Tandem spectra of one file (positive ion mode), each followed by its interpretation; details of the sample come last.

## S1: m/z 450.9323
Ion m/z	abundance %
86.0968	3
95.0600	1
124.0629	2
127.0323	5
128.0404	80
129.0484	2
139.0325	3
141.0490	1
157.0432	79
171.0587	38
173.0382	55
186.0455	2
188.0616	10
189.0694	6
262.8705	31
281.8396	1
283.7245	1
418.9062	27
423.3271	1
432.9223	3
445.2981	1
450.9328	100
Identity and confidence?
Unknown. Retention 296 s.

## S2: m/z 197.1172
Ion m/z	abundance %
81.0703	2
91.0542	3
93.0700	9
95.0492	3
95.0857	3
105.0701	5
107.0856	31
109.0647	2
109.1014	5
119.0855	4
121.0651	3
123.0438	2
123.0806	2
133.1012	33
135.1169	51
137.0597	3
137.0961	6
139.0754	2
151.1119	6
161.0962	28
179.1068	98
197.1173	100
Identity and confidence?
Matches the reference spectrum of Loliolide. Formula C11H16O3, ion [M+H]+, structure CC1(C)CC(O)CC2(C)OC(=O)C=C12. Compound class: Organoheterocyclic compounds / Benzofurans. Retention 298 s.
Peak formulas, by exact mass: 197.1173 C11H17O3+ (precursor) | 179.1068 C11H15O2+ (loss of H2O) | 161.0962 C11H13O+ (loss of 2 H2O) | 151.1119 C10H15O+ (loss of CH2O2) | 137.0961 C9H13O+ (loss of C2H4O2) | 137.0597 C8H9O2+ (loss of C3H8O) | 135.1169 C10H15+ (loss of CH2O3) | 133.1012 C10H13+ (loss of CH2O2 + H2O) | 123.0806 C8H11O+ (loss of C3H6O2) | 123.0438 C7H7O2+ (loss of C4H10O) | 121.0651 C8H9O+ (loss of C3H8O2) | 119.0855 C9H11+ (loss of C2H6O3) | 109.1014 C8H13+ (loss of C3H4O3) | 109.0647 C7H9O+ (loss of C4H8O2) | 107.0856 C8H11+ (loss of C3H6O3) | 105.0701 C8H9+ (loss of C3H8O3) | 95.0857 C7H11+ (loss of C4H6O3) | 95.0492 C6H7O+ (loss of C5H10O2) | 93.0700 C7H9+ (loss of C4H8O3) | 91.0542 C7H7+ (loss of C4H10O3) | 81.0703 C6H9+ (loss of C5H8O3)

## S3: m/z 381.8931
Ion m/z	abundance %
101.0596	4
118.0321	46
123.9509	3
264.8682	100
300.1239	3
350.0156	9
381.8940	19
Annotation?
No confident match or formula. Retention 345 s.

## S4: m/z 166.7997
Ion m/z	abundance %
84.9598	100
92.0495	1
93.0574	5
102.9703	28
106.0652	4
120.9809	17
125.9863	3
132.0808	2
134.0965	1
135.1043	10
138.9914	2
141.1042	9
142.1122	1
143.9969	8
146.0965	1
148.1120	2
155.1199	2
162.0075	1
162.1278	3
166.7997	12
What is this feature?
No annotation. Retention 393 s.

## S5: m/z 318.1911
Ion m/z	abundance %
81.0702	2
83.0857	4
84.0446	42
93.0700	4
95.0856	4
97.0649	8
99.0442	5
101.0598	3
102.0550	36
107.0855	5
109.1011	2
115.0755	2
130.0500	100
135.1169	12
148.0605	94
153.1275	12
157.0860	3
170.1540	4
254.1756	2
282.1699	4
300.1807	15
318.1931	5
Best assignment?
C15H28NO6+; most likely C15H27NO6 as [M+H]+. No structure assigned. Class: Carboxylic acids and derivatives. (p = 0.98). Retention 418 s.
Peak formulas, by exact mass: 318.1931 C15H28NO6+ (precursor) | 300.1807 C15H26NO5+ (loss of H2O) | 153.1275 C10H17O+ (loss of C5H11NO5) | 148.0605 C5H10NO4+ (loss of C10H18O2) | 135.1169 C10H15+ (loss of C5H13NO6) | 130.0500 C5H8NO3+ (loss of C10H20O3) | 107.0855 C8H11+ | 102.0550 C4H8NO2+ | 99.0442 C5H7O2+ | 97.0649 C6H9O+ | 93.0700 C7H9+ | 84.0446 C4H6NO+
Candidates for C15H27NO6 [M+H]+, with the chance of each: O=C(O)CCC(NC(=O)CCCCCCCCCO)C(=O)O (in silico) 4% | 3-hydroxydecanoyl glutamic acid, CCCCCCCC(O)CC(=O)NC(CCC(=O)O)C(=O)O (in silico) 4% | CCCCCC(O)CC(=O)C(C)NC(=O)CCC(O)C(=O)O 3% | other 89%

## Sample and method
Organism listed for the study: Coral
MS platform: Q Exactive
Data set: Coral Organelles
